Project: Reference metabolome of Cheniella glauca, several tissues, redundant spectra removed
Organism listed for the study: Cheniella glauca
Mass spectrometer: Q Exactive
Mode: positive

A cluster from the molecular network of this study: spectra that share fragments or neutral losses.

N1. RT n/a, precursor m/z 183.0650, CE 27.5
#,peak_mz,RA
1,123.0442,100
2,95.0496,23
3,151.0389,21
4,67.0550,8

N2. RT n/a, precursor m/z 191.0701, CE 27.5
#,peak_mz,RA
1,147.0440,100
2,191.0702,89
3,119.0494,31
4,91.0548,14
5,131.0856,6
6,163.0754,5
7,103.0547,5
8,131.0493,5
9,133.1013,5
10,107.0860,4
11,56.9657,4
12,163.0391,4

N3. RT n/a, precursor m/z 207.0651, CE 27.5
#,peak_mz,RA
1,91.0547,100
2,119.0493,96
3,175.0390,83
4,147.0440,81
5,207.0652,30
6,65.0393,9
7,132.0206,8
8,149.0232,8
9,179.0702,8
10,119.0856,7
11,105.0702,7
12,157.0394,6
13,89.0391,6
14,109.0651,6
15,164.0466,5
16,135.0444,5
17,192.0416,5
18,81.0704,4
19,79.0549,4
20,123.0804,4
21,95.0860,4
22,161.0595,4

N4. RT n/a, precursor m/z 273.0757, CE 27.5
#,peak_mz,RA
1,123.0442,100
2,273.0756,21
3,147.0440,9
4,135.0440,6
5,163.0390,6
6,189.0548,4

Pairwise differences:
N3 = N1 +C2 (24.0001)
N4 = N1 +C6H2O (90.0107)
N3 = N2 +O (15.9950)

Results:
N1: Formula C9H10O4, ion [M+H]+. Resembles Syringaldehyde (COc1cc(C=O)cc(OC)c1O) but not peak for peak; possibly an isomer. (Benzenoids > Phenols)
N3: [M+H-H2O]+ of Sinapic acid (C11H12O5); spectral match. c1(OC)cc(C=CC(=O)O)cc(OC)c1O. Belongs to Cinnamic acids and derivatives.
N4: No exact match. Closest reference: Melilitocarpan B, COc1ccc2c(c1O)OCC1c3ccc(O)cc3OC21 ([M+H]+ 287.0914), shifted by -14.0157 (-CH2). So [M+H]+ of C15H12O5. The scaffold is a hypothesis.
N2: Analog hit: Cinnamic acid | O=C(O)C=Cc1ccccc1 | [M+H]+ | delta +42.0106 | +C2H2O. Likely C11H10O3, observed as [M+H]+. The formula is firmer than the structure.
